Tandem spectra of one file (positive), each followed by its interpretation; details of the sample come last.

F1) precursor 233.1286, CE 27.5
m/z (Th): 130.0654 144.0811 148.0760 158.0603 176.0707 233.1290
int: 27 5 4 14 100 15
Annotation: Composition C13H17N2O2+; not identified further.
Peaks:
  130.0654: C9H8N+ (C4H9NO2 lost)
  144.0811: C10H10N+ (C3H7NO2 lost)
  148.0760: C9H10NO+ (C4H7NO lost)
  158.0603: C10H8NO+ (C3H9NO lost)
  176.0707: C10H10NO2+ (C3H7N lost)
  233.1290: C13H17N2O2+ precursor

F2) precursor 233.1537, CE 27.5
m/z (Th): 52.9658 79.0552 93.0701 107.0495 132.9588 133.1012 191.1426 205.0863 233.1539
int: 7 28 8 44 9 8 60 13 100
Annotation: Composition C15H21O2+; not identified further.
Peaks:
  79.0552: C6H7+ (C9H14O2 lost)
  93.0701: C7H9+ (C8H12O2 lost)
  107.0495: C7H7O+ (C8H14O lost)
  133.1012: C10H13+ (C5H8O2 lost)
  191.1426: C13H19O+ (C2H2O lost)
  233.1539: C15H21O2+ precursor

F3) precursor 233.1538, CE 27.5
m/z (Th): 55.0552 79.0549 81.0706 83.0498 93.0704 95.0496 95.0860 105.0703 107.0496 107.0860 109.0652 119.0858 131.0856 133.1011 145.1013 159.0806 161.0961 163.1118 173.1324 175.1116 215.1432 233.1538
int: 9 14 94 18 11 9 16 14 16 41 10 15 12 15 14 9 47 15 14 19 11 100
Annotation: Composition C15H21O2+; not identified further.
Peaks:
  55.0552: C4H7+ (C11H14O2 lost)
  79.0549: C6H7+ (C9H14O2 lost)
  81.0706: C6H9+ (C9H12O2 lost)
  83.0498: C5H7O+ (C10H14O lost)
  93.0704: C7H9+ (C8H12O2 lost)
  95.0496: C6H7O+ (C9H14O lost)
  95.0860: C7H11+ (C8H10O2 lost)
  105.0703: C8H9+ (C7H12O2 lost)
  107.0496: C7H7O+ (C8H14O lost)
  107.0860: C8H11+ (C7H10O2 lost)
  109.0652: C7H9O+ (C8H12O lost)
  119.0858: C9H11+ (C6H10O2 lost)
  131.0856: C10H11+ (C5H10O2 lost)
  133.1011: C10H13+ (C5H8O2 lost)
  145.1013: C11H13+ (C4H8O2 lost)
  159.0806: C11H11O+ (C4H10O lost)
  161.0961: C11H13O+ (C4H8O lost)
  163.1118: C11H15O+ (C4H6O lost)
  173.1324: C13H17+ (C2H4O2 lost)
  175.1116: C12H15O+ (C3H6O lost)
  215.1432: C15H19O+ (H2O lost)
  233.1538: C15H21O2+ precursor

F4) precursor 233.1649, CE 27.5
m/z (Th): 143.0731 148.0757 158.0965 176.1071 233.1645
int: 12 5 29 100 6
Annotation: Ion C14H21N2O+, likely [M+H]+ of C14H20N2O; structure open.
Chance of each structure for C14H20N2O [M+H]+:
  11% COc1ccc2c(c1)C1(C)CCN(C)C1N2C
  5% 1-[4-[(cyclopropylamino)methyl]phenyl]pyrrolidin-3-ol, OC1CCN(c2ccc(CNC3CC3)cc2)C1
  84% something else
Peaks:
  143.0731: C10H9N+•
  148.0757: C9H10NO+ (C5H11N lost)
  158.0965: C11H12N+ (C3H9NO lost)
  176.1071: C11H14NO+ (C3H7N lost)
  233.1645: C14H21N2O+ precursor

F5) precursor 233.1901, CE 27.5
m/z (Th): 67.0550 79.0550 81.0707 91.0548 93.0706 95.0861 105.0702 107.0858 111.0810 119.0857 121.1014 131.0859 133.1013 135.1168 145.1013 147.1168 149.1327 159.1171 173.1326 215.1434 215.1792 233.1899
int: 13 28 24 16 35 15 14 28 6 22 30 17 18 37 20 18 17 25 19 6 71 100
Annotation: Composition C16H25O+; not identified further.
Peaks:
  67.0550: C5H7+ (C11H18O lost)
  79.0550: C6H7+ (C10H18O lost)
  81.0707: C6H9+ (C10H16O lost)
  91.0548: C7H7+ (C9H18O lost)
  93.0706: C7H9+ (C9H16O lost)
  95.0861: C7H11+ (C9H14O lost)
  105.0702: C8H9+ (C8H16O lost)
  107.0858: C8H11+ (C8H14O lost)
  111.0810: C7H11O+ (C9H14 lost)
  119.0857: C9H11+ (C7H14O lost)
  121.1014: C9H13+ (C7H12O lost)
  131.0859: C10H11+ (C6H14O lost)
  133.1013: C10H13+ (C6H12O lost)
  135.1168: C10H15+ (C6H10O lost)
  145.1013: C11H13+ (C5H12O lost)
  147.1168: C11H15+ (C5H10O lost)
  149.1327: C11H17+ (C5H8O lost)
  159.1171: C12H15+ (C4H10O lost)
  173.1326: C13H17+ (C3H8O lost)
  215.1792: C16H23+ (H2O lost)
  233.1899: C16H25O+ precursor

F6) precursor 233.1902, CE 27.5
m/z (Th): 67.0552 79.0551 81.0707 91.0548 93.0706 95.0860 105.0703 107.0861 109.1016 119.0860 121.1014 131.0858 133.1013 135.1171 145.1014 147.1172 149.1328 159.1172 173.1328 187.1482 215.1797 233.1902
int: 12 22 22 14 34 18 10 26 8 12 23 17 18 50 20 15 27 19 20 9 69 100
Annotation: Composition C16H25O+; not identified further.
Peaks:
  67.0552: C5H7+ (C11H18O lost)
  79.0551: C6H7+ (C10H18O lost)
  81.0707: C6H9+ (C10H16O lost)
  91.0548: C7H7+ (C9H18O lost)
  93.0706: C7H9+ (C9H16O lost)
  95.0860: C7H11+ (C9H14O lost)
  105.0703: C8H9+ (C8H16O lost)
  107.0861: C8H11+ (C8H14O lost)
  109.1016: C8H13+ (C8H12O lost)
  119.0860: C9H11+ (C7H14O lost)
  121.1014: C9H13+ (C7H12O lost)
  131.0858: C10H11+ (C6H14O lost)
  133.1013: C10H13+ (C6H12O lost)
  135.1171: C10H15+ (C6H10O lost)
  145.1014: C11H13+ (C5H12O lost)
  147.1172: C11H15+ (C5H10O lost)
  149.1328: C11H17+ (C5H8O lost)
  159.1172: C12H15+ (C4H10O lost)
  173.1328: C13H17+ (C3H8O lost)
  187.1482: C14H19+ (C2H6O lost)
  215.1797: C16H23+ (H2O lost)
  233.1902: C16H25O+ precursor

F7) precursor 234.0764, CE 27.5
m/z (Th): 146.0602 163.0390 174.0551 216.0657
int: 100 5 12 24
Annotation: Ion C12H12NO4+, likely [M+H]+ of C12H11NO4; structure open.
Peaks:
  146.0602: C9H8NO+ (C3H4O3 lost)
  163.0390: C9H7O3+ (C3H5NO lost)
  174.0551: C10H8NO2+ (C2H4O2 lost)
  216.0657: C12H10NO3+ (H2O lost)

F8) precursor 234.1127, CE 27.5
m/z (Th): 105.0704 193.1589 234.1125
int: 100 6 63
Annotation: Composition C13H16NO3+; not identified further.
Peaks:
  105.0704: C8H9+ (C5H7NO3 lost)
  234.1125: C13H16NO3+ precursor

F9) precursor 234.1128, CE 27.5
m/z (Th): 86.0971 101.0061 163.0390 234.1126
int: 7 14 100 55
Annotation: Composition C13H16NO3+; not identified further.
Peaks:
  86.0971: C5H12N+ (C8H4O3 lost)
  163.0390: C9H7O3+ (C4H9N lost)
  234.1126: C13H16NO3+ precursor

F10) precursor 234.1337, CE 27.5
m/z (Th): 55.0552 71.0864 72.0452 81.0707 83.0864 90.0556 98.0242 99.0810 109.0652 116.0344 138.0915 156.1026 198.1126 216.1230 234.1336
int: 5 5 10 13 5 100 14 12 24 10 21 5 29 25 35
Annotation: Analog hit: pantothenic acid | CC(C)(CO)C(O)C(=O)NCCC(=O)O | [M+H]+ | delta +14.0157 | +CH2. Formula C10H19NO5, [M+H]+. Likely change: one more CH2 (methylated form or homolog). The link is tentative.
Peaks:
  55.0552: C4H7+ (C6H13NO5 lost)
  71.0864: C5H11+ (C5H9NO5 lost)
  72.0452: C3H6NO+ (C7H14O4 lost)
  81.0707: C6H9+ (C4H11NO5 lost)
  83.0864: C6H11+ (C4H9NO5 lost)
  90.0556: C3H8NO2+ (C7H12O3 lost)
  98.0242: C4H4NO2+ (C6H16O3 lost)
  99.0810: C6H11O+ (C4H9NO4 lost)
  109.0652: C7H9O+ (C3H11NO4 lost)
  116.0344: C4H6NO3+ (C6H14O2 lost)
  138.0915: C8H12NO+ (C2H8O4 lost)
  156.1026: C8H14NO2+ (C2H6O3 lost)
  198.1126: C10H16NO3+ (2 H2O lost)
  216.1230: C10H18NO4+ (H2O lost)
  234.1336: C10H20NO5+ precursor

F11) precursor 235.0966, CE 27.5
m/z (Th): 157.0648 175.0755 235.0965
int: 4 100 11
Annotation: Ion C13H15O4+, likely [M+H]+ of C13H14O4; structure open.
Peaks:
  157.0648: C11H9O+ (C2H6O3 lost)
  175.0755: C11H11O2+ (C2H4O2 lost)
  235.0965: C13H15O4+ precursor

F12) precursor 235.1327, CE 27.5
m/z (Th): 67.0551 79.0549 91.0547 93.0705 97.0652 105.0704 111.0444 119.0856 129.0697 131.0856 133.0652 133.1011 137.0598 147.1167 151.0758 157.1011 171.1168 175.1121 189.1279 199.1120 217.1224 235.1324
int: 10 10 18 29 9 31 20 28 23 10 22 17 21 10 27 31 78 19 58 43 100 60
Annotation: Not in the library, but it fragments like parthenolide (C=C1C(=O)OC2C1CCC(C)=CCCC1(C)OC21) offset by -14.0157 = -CH2. Formula C14H18O3, [M+H]+. Treat the relationship as a lead only.
Peaks:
  67.0551: C5H7+ (C9H12O3 lost)
  79.0549: C6H7+ (C8H12O3 lost)
  91.0547: C7H7+ (C7H12O3 lost)
  93.0705: C7H9+ (C7H10O3 lost)
  105.0704: C8H9+ (C6H10O3 lost)
  119.0856: C9H11+ (C5H8O3 lost)
  129.0697: C10H9+ (C4H10O3 lost)
  131.0856: C10H11+ (C4H8O3 lost)
  133.0652: C9H9O+ (C5H10O2 lost)
  133.1011: C10H13+ (C4H6O3 lost)
  137.0598: C8H9O2+ (C6H10O lost)
  147.1167: C11H15+ (C3H4O3 lost)
  151.0758: C9H11O2+ (C5H8O lost)
  157.1011: C12H13+ (C2H6O3 lost)
  171.1168: C13H15+ (CH2O2 + H2O lost)
  175.1121: C12H15O+ (C2H4O2 lost)
  189.1279: C13H17O+ (CH2O2 lost)
  199.1120: C14H15O+ (2 H2O lost)
  217.1224: C14H17O2+ (H2O lost)
  235.1324: C14H19O3+ precursor

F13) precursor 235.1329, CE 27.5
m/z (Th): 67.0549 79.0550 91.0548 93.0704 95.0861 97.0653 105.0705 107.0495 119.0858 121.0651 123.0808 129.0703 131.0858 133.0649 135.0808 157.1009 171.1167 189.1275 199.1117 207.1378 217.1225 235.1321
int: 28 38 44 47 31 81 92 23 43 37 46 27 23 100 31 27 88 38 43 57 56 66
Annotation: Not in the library, but it fragments like Damsin (C=C1C(=O)OC2C1CCC(C)C1CCC(=O)C12C) offset by -14.0157 = -CH2. Formula C14H18O3, [M+H]+. The scaffold is a hypothesis.
Peaks:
  67.0549: C5H7+ (C9H12O3 lost)
  79.0550: C6H7+ (C8H12O3 lost)
  91.0548: C7H7+ (C7H12O3 lost)
  93.0704: C7H9+ (C7H10O3 lost)
  95.0861: C7H11+ (C7H8O3 lost)
  97.0653: C6H9O+ (C8H10O2 lost)
  105.0705: C8H9+ (C6H10O3 lost)
  107.0495: C7H7O+ (C7H12O2 lost)
  119.0858: C9H11+ (C5H8O3 lost)
  121.0651: C8H9O+ (C6H10O2 lost)
  123.0808: C8H11O+ (C6H8O2 lost)
  129.0703: C10H9+ (C4H10O3 lost)
  131.0858: C10H11+ (C4H8O3 lost)
  133.0649: C9H9O+ (C5H10O2 lost)
  135.0808: C9H11O+ (C5H8O2 lost)
  157.1009: C12H13+ (C2H6O3 lost)
  171.1167: C13H15+ (CH2O2 + H2O lost)
  189.1275: C13H17O+ (CH2O2 lost)
  199.1117: C14H15O+ (2 H2O lost)
  217.1225: C14H17O2+ (H2O lost)
  235.1321: C14H19O3+ precursor

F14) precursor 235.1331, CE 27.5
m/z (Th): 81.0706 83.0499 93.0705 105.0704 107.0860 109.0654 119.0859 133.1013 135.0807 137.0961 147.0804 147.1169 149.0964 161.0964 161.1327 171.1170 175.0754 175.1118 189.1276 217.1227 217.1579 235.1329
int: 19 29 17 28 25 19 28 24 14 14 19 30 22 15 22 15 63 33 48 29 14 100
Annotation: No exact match. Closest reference: Eremofortin B, CC(C)=C1CC2(C)C(=CC1=O)C1OC1C(O)C2C ([M+H]+ 249.1485), shifted by -14.0157 (-CH2). Formula C14H18O3, [M+H]+. Treat the relationship as a lead only.
Peaks:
  81.0706: C6H9+ (C8H10O3 lost)
  93.0705: C7H9+ (C7H10O3 lost)
  105.0704: C8H9+ (C6H10O3 lost)
  107.0860: C8H11+ (C6H8O3 lost)
  109.0654: C7H9O+ (C7H10O2 lost)
  119.0859: C9H11+ (C5H8O3 lost)
  133.1013: C10H13+ (C4H6O3 lost)
  135.0807: C9H11O+ (C5H8O2 lost)
  137.0961: C9H13O+ (C5H6O2 lost)
  147.0804: C10H11O+ (C4H8O2 lost)
  147.1169: C11H15+ (C3H4O3 lost)
  149.0964: C10H13O+ (C4H6O2 lost)
  161.0964: C11H13O+ (C3H6O2 lost)
  161.1327: C12H17+ (C2H2O3 lost)
  171.1170: C13H15+ (CH2O2 + H2O lost)
  175.0754: C11H11O2+ (C3H8O lost)
  175.1118: C12H15O+ (C2H4O2 lost)
  189.1276: C13H17O+ (CH2O2 lost)
  217.1227: C14H17O2+ (H2O lost)
  235.1329: C14H19O3+ precursor

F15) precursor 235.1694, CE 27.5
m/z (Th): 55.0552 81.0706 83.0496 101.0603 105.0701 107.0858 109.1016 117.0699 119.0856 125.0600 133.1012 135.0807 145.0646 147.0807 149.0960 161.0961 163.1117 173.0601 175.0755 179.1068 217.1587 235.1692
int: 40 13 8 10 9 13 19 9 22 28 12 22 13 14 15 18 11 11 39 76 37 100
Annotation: Composition C15H23O2+; not identified further.
Peaks:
  55.0552: C4H7+ (C11H16O2 lost)
  81.0706: C6H9+ (C9H14O2 lost)
  83.0496: C5H7O+ (C10H16O lost)
  101.0603: C5H9O2+ (C10H14 lost)
  105.0701: C8H9+ (C7H14O2 lost)
  107.0858: C8H11+ (C7H12O2 lost)
  109.1016: C8H13+ (C7H10O2 lost)
  117.0699: C9H9+ (C6H14O2 lost)
  119.0856: C9H11+ (C6H12O2 lost)
  125.0600: C7H9O2+ (C8H14 lost)
  133.1012: C10H13+ (C5H10O2 lost)
  135.0807: C9H11O+ (C6H12O lost)
  147.0807: C10H11O+ (C5H12O lost)
  149.0960: C10H13O+ (C5H10O lost)
  161.0961: C11H13O+ (C4H10O lost)
  163.1117: C11H15O+ (C4H8O lost)
  179.1068: C11H15O2+ (C4H8 lost)
  217.1587: C15H21O+ (H2O lost)
  235.1692: C15H23O2+ precursor

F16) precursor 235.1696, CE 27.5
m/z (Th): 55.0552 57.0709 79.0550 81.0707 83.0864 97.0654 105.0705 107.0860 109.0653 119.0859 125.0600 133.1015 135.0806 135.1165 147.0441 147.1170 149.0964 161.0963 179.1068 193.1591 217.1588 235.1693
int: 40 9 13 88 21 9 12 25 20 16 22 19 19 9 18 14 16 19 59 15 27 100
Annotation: Composition C15H23O2+; not identified further.
Peaks:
  55.0552: C4H7+ (C11H16O2 lost)
  57.0709: C4H9+ (C11H14O2 lost)
  79.0550: C6H7+ (C9H16O2 lost)
  81.0707: C6H9+ (C9H14O2 lost)
  83.0864: C6H11+ (C9H12O2 lost)
  97.0654: C6H9O+ (C9H14O lost)
  105.0705: C8H9+ (C7H14O2 lost)
  107.0860: C8H11+ (C7H12O2 lost)
  109.0653: C7H9O+ (C8H14O lost)
  119.0859: C9H11+ (C6H12O2 lost)
  125.0600: C7H9O2+ (C8H14 lost)
  133.1015: C10H13+ (C5H10O2 lost)
  135.0806: C9H11O+ (C6H12O lost)
  135.1165: C10H15+ (C5H8O2 lost)
  147.1170: C11H15+ (C4H8O2 lost)
  149.0964: C10H13O+ (C5H10O lost)
  161.0963: C11H13O+ (C4H10O lost)
  179.1068: C11H15O2+ (C4H8 lost)
  193.1591: C13H21O+ (C2H2O lost)
  217.1588: C15H21O+ (H2O lost)
  235.1693: C15H23O2+ precursor

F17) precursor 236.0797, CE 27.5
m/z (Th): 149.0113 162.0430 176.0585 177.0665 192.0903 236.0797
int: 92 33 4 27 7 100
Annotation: No confident match or formula.

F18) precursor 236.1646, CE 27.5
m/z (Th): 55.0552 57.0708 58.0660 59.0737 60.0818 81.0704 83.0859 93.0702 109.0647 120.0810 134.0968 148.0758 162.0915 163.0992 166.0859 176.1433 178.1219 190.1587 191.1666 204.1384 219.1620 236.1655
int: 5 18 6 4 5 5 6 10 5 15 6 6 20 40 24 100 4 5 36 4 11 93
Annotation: Ion C14H22NO2+, likely [M+H]+ of C14H21NO2; structure open.
Peaks:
  55.0552: C4H7+ (C10H15NO2 lost)
  57.0708: C4H9+ (C10H13NO2 lost)
  58.0660: C3H8N+ (C11H14O2 lost)
  60.0818: C3H10N+ (C11H12O2 lost)
  81.0704: C6H9+ (C8H13NO2 lost)
  83.0859: C6H11+ (C8H11NO2 lost)
  93.0702: C7H9+ (C7H13NO2 lost)
  109.0647: C7H9O+ (C7H13NO lost)
  120.0810: C8H10N+ (C6H12O2 lost)
  134.0968: C9H12N+ (C5H10O2 lost)
  148.0758: C9H10NO+ (C5H12O lost)
  162.0915: C10H12NO+ (C4H10O lost)
  163.0992: C10H13NO+•
  166.0859: C9H12NO2+ (C5H10 lost)
  176.1433: C12H18N+ (C2H4O2 lost)
  190.1587: C13H20N+ (CH2O2 lost)
  191.1666: C13H21N+•
  204.1384: C13H18NO+ (CH4O lost)
  219.1620: C14H21NO+•
  236.1655: C14H22NO2+ precursor

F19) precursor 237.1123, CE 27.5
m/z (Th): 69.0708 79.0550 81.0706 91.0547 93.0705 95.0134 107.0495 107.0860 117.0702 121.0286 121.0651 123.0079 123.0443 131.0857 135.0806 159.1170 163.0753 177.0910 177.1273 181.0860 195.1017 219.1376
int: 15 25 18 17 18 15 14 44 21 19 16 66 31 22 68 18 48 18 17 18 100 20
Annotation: Composition C13H17O4+; not identified further.
Chance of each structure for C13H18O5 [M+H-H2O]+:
  19% COC(=O)C1=COC(OC(C)=O)C2C(C)CCC12
  81% something else
Peaks:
  69.0708: C5H9+ (C8H8O4 lost)
  79.0550: C6H7+ (C7H10O4 lost)
  81.0706: C6H9+ (C7H8O4 lost)
  91.0547: C7H7+ (C6H10O4 lost)
  93.0705: C7H9+ (C6H8O4 lost)
  95.0134: C5H3O2+ (C8H14O2 lost)
  107.0495: C7H7O+ (C6H10O3 lost)
  107.0860: C8H11+ (C5H6O4 lost)
  117.0702: C9H9+ (C4H8O4 lost)
  121.0286: C7H5O2+ (C6H12O2 lost)
  121.0651: C8H9O+ (C5H8O3 lost)
  123.0443: C7H7O2+ (C6H10O2 lost)
  131.0857: C10H11+ (C3H6O4 lost)
  135.0806: C9H11O+ (C4H6O3 lost)
  159.1170: C12H15+ (CH2O4 lost)
  163.0753: C10H11O2+ (C3H6O2 lost)
  177.0910: C11H13O2+ (C2H4O2 lost)
  181.0860: C10H13O3+ (C3H4O lost)
  195.1017: C11H15O3+ (C2H2O lost)

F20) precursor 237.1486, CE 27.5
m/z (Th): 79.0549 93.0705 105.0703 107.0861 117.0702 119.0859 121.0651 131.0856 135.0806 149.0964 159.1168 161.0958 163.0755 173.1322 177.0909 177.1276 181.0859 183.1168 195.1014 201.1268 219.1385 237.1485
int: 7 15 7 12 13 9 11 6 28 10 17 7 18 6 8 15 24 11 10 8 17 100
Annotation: Ion C14H21O3+, likely [M+H]+ of C14H20O3; structure open.
Peaks:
  79.0549: C6H7+ (C8H14O3 lost)
  93.0705: C7H9+ (C7H12O3 lost)
  105.0703: C8H9+ (C6H12O3 lost)
  107.0861: C8H11+ (C6H10O3 lost)
  117.0702: C9H9+ (C5H12O3 lost)
  119.0859: C9H11+ (C5H10O3 lost)
  121.0651: C8H9O+ (C6H12O2 lost)
  131.0856: C10H11+ (C4H10O3 lost)
  135.0806: C9H11O+ (C5H10O2 lost)
  149.0964: C10H13O+ (C4H8O2 lost)
  159.1168: C12H15+ (C2H6O3 lost)
  161.0958: C11H13O+ (C3H8O2 lost)
  163.0755: C10H11O2+ (C4H10O lost)
  173.1322: C13H17+ (CH2O2 + H2O lost)
  177.0909: C11H13O2+ (C3H8O lost)
  177.1276: C12H17O+ (C2H4O2 lost)
  181.0859: C10H13O3+ (C4H8 lost)
  183.1168: C14H15+ (3 H2O lost)
  195.1014: C11H15O3+ (C3H6 lost)
  219.1385: C14H19O2+ (H2O lost)
  237.1485: C14H21O3+ precursor

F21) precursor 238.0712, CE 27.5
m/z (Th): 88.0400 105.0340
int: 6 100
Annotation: Composition C11H12NO5+; not identified further. Class: Carboxylic acids and derivatives.
Peaks:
  88.0400: C3H6NO2+ (C8H6O3 lost)
  105.0340: C7H5O+ (C4H7NO4 lost)

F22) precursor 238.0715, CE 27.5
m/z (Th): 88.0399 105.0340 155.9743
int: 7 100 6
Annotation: Composition C11H12NO5+; not identified further. Class: Carboxylic acids and derivatives.
Peaks:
  88.0399: C3H6NO2+ (C8H6O3 lost)
  105.0340: C7H5O+ (C4H7NO4 lost)

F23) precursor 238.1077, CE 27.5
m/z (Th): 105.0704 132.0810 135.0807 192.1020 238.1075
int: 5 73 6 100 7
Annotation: Ion C12H16NO4+, likely [M+H]+ of C12H15NO4; structure open. Class: Carboxylic acids and derivatives.
Chance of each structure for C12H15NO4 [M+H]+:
  22% 2-(2-carboxyethylamino)-3-phenylpropanoic acid, O=C(O)CCNC(Cc1ccccc1)C(=O)O (in silico)
  78% something else
Peaks:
  105.0704: C8H9+ (C4H7NO4 lost)
  132.0810: C9H10N+ (C3H6O4 lost)
  135.0807: C9H11O+ (C3H5NO3 lost)
  192.1020: C11H14NO2+ (CH2O2 lost)
  238.1075: C12H16NO4+ precursor

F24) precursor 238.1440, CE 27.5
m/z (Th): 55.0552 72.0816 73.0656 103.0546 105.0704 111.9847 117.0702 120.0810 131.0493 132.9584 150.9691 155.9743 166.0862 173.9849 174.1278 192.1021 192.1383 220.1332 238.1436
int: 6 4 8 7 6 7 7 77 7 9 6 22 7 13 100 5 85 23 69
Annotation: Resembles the [M+H]+ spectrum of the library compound (CC(O)CNC(Cc1ccccc1)C(=O)O, m/z 224.1281); the precursor differs by +CH2. That gives C13H19NO3 ([M+H]+). Most simply one more CH2 (methylated form or homolog), position undetermined. The scaffold is a hypothesis.
Peaks:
  103.0546: C8H7+ (C5H13NO3 lost)
  105.0704: C8H9+ (C5H11NO3 lost)
  117.0702: C9H9+ (C4H11NO3 lost)
  120.0810: C8H10N+ (C5H10O3 lost)
  174.1278: C12H16N+ (CH2O2 + H2O lost)
  192.1383: C12H18NO+ (CH2O2 lost)
  220.1332: C13H18NO2+ (H2O lost)
  238.1436: C13H20NO3+ precursor

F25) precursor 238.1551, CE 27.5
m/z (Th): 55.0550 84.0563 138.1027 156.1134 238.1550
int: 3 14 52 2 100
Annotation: Best ion formula, uncertain: C12H20N3O2+.
Peaks:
  55.0550: C4H7+ (C8H13N3O2 lost)
  84.0563: C3H6N3+ (C9H14O2 lost)
  138.1027: C7H12N3+ (C5H8O2 lost)
  156.1134: C7H14N3O+ (C5H6O lost)
  238.1550: C12H20N3O2+ precursor

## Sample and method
Study organism: Selaginella moellendorffii
Mass spectrometer: Q Exactive
Dataset: Reference metabolome of Selaginella moellendorffii, several tissues, redundant spectra removed
